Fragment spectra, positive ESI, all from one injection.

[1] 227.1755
227.1752 ... 100 = precursor
209.1648 ... 24 = C12H21N2O+ (H2O lost)
96.0812 ... 21 = C6H10N+ (C6H13NO2 lost)
114.0916 ... 14 = C6H12NO+ (C6H11NO lost)
86.0969 ... 5 = C5H12N+ (C7H11NO2 lost)
113.1076 ... 4 = C6H13N2+ (C6H10O2 lost)
110.0716 ... 2
79.0548 ... 2 = C6H7+ (C6H16N2O2 lost)
170.0923 ... 1
115.0755 ... 1 = C6H11O2+ (C6H12N2 lost)
What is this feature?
Ion formula C12H23N2O2+; adduct and structure open. Estimated probability 1.00. Retention 2.2 min.

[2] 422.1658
84.0814 ... 100 = C5H10N+
138.0550 ... 99 = C7H8NO2+
127.0392 ... 75 = C6H7O3+
144.0656 ... 68 = C6H10NO3+
129.1024 ... 60
186.0761 ... 59 = C8H12NO4+
126.0552 ... 52 = C6H8NO2+
187.0600 ... 48 = C8H11O5+
120.0810 ... 42
99.0445 ... 29 = C5H7O2+
Annotation?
Ion formula C17H28NO11+; adduct and structure open. Likely class: Organooxygen compounds. Estimated probability 1.00. Retention 2.2 min.

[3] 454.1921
126.0551 ... 100 = C6H8NO2+
138.0549 ... 79 = C7H8NO2+
204.0866 ... 76 = C8H14NO5+
186.0760 ... 58 = C8H12NO4+
144.0655 ... 51 = C6H10NO3+
127.0391 ... 48 = C6H7O3+
187.0600 ... 36 = C8H11O5+
84.0449 ... 28 = C4H6NO+
168.0655 ... 23 = C8H10NO3+
99.0445 ... 18 = C5H7O2+
Annotation?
Likely formula C18H31NO12 ([M+H]+, ion C18H32NO12+). Likely class: Organooxygen compounds. Estimated probability 0.99. Retention 2.2 min.

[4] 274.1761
86.0970 ... 100 = C5H12N+ (C7H12N2O4 lost)
161.0921 ... 55 = C6H13N2O3+ (C6H11NO lost)
144.0656 ... 46 = C6H10NO3+ (C6H14N2O lost)
84.0814 ... 28 = C5H10N+ (C7H14N2O4 lost)
157.1336 ... 22 = C8H17N2O+ (C4H7NO3 lost)
129.1024 ... 20 = C6H13N2O+ (C6H11NO3 lost)
84.0450 ... 18 = C4H6NO+ (C8H18N2O3 lost)
144.1019 ... 17 = C7H14NO2+ (C5H10N2O2 lost)
161.1283 ... 16 = C7H17N2O2+ (C5H7NO2 lost)
120.0810 ... 12
Identity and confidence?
Likely formula C12H23N3O4 ([M+H]+, ion C12H24N3O4+). Likely class: Polypeptides. Estimated probability 0.97. Retention 2.2 min.
Chance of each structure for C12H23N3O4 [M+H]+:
- 0.16 Leu-Ala-Ala, CC(C)CC(N)C(=O)NC(C)C(=O)NC(C)C(=O)O
- 0.15 Ile-Ala-Ala, CCC(C)C(N)C(=O)NC(C)C(=O)NC(C)C(=O)O
- 0.69 something else

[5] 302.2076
86.0970 ... 100 = C5H12N+
185.1649 ... 37 = C10H21N2O+ (C4H7NO3 lost)
199.1805 ... 16 = C11H23N2O+ (C3H5NO3 lost)
84.0814 ... 15 = C5H10N+
129.1024 ... 12 = C6H13N2O+ (C8H15NO3 lost)
213.1597 ... 11 = C11H21N2O2+ (C3H7NO2 lost)
189.1231 ... 9 = C8H17N2O3+ (C6H11NO lost)
84.0450 ... 6 = C4H6NO+
102.0554 ... 5 = C4H8NO2+
110.0716 ... 4 = C5H8N3+ (C9H20O4 lost)
Best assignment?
Likely formula C14H27N3O4 ([M+H]+, ion C14H28N3O4+). Likely class: Polypeptides. Estimated probability 0.99. Retention 2.2 min.

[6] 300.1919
86.0969 ... 100 = C5H12N+
201.1233 ... 99 = C9H17N2O3+ (C5H9NO lost)
116.0708 ... 93 = C5H10NO2+ (C9H16N2O2 lost)
130.0863 ... 91 = C6H12NO2+ (C8H14N2O2 lost)
187.1076 ... 62 = C8H15N2O3+ (C6H11NO lost)
84.0813 ... 45 = C5H10N+
89.0602 ... 39
129.1023 ... 31 = C6H13N2O+ (C8H13NO3 lost)
300.1923 ... 27 = precursor
169.1334 ... 25 = C9H17N2O+ (C5H9NO3 lost)
Identity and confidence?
Likely formula C14H25N3O4 ([M+H]+, ion C14H26N3O4+). Estimated probability 0.99. Retention 2.2 min.

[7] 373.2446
86.0969 ... 100 = C5H12N+
147.0763 ... 71 = C5H11N2O3+
130.0499 ... 45 = C5H8NO3+
146.0811 ... 32 = C6H12NO3+
84.0813 ... 28 = C5H10N+
129.1023 ... 27 = C6H13N2O+
199.1804 ... 26 = C11H23N2O+ (C6H10N2O4 lost)
161.0920 ... 24 = C6H13N2O3+
84.0449 ... 21 = C4H6NO+
185.1648 ... 20 = C10H21N2O+ (C7H12N2O4 lost)
Annotation?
Likely formula C17H32N4O5 ([M+H]+, ion C17H33N4O5+). Estimated probability 0.96. Retention 2.2 min.

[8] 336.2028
336.2029 ... 100 = precursor
319.1763 ... 35 = C16H23N4O3+ (NH3 lost)
112.0872 ... 27 = C5H10N3+
84.0813 ... 23 = C5H10N+
86.0969 ... 21 = C5H12N+
157.1084 ... 14 = C6H13N4O+ (C10H13NO2 lost)
129.1023 ... 14 = C6H13N2O+
120.0809 ... 14
276.1704 ... 13 = C15H22N3O2+ (CH4N2O lost)
277.1545 ... 12 = C15H21N2O3+ (CH5N3 lost)
What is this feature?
Likely formula C16H25N5O3 ([M+H]+, ion C16H26N5O3+). Estimated probability 0.71. Retention 2.2 min.

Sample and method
Organism listed for the study: Lingulodinium
MS platform: Q Exactive
Study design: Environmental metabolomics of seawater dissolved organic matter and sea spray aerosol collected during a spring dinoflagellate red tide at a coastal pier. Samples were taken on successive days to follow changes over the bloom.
Sample: material: seawater dissolved organic matter (PPL extracted); method: positive mode; setting: coastal pier, red tide bloom
Data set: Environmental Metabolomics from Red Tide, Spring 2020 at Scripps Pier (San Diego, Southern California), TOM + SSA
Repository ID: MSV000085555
